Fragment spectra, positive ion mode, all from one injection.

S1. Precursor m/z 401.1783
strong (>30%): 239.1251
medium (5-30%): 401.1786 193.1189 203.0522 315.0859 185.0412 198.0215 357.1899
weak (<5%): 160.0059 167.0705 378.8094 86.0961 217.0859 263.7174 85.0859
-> Likely formula C17H30O9 ([M+Na]+, ion C17H30NaO9+). Eluted at 536 s.
Peak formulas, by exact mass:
- 167.0705: C9H11O3+
- 185.0412: C6H10NaO5+
- 193.1189: C10H18NaO2+
- 203.0522: C6H12NaO6+
- 239.1251: C11H20NaO4+
- 401.1786: C17H30NaO9+ precursor

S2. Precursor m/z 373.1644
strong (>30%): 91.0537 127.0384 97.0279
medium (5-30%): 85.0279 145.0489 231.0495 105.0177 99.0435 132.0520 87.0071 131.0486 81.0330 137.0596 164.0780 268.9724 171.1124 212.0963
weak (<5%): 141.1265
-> Ion formula C21H25O6+; adduct and structure open. Eluted at 538 s.
Peak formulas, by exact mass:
- 81.0330: C5H5O+
- 85.0279: C4H5O2+
- 87.0071: C3H3O3+
- 91.0537: C7H7+
- 97.0279: C5H5O2+
- 99.0435: C5H7O2+
- 105.0177: C3H5O4+
- 127.0384: C6H7O3+
- 131.0486: C9H7O+
- 137.0596: C8H9O2+
- 141.1265: C9H17O+
- 145.0489: C6H9O4+

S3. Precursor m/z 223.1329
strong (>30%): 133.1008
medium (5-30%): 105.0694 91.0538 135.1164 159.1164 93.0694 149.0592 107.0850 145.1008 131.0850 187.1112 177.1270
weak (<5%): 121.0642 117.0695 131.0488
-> Ion formula C13H19O3+; adduct and structure open. Eluted at 546 s.
Peak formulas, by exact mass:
- 91.0538: C7H7+
- 93.0694: C7H9+
- 105.0694: C8H9+
- 107.0850: C8H11+
- 131.0850: C10H11+ (loss of C3H8O3)
- 133.1008: C10H13+ (loss of C3H6O3)
- 135.1164: C10H15+ (loss of C3H4O3)
- 145.1008: C11H13+ (loss of C2H6O3)
- 149.0592: C9H9O2+ (loss of C4H10O)
- 159.1164: C12H15+ (loss of CH2O2 + H2O)
- 177.1270: C12H17O+ (loss of CH2O2)
- 187.1112: C13H15O+ (loss of 2 H2O)

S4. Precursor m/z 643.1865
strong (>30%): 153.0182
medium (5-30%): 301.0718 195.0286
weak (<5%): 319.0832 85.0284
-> Ion formula C28H35O17+; adduct and structure open. Eluted at 548 s.
Peak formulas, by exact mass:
- 153.0182: C7H5O4+
- 195.0286: C9H7O5+

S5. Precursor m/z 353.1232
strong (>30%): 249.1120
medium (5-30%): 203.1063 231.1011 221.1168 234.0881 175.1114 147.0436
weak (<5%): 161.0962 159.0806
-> Likely formula C17H20O8 ([M+H]+, ion C17H21O8+). Eluted at 548 s.
Peak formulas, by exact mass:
- 147.0436: C9H7O2+
- 161.0962: C11H13O+
- 175.1114: C12H15O+
- 203.1063: C13H15O2+
- 221.1168: C13H17O3+
- 231.1011: C14H15O3+
- 249.1120: C14H17O4+

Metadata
Sample origin: Sorghum bicolor
Acquired on: Orbitrap Fusion
Sample: method: HSS T3 reversed-phase LC, positive ESI, Orbitrap Fusion; material: root; strain: accession PI56
Data set: Sorghum Root Metabolomics
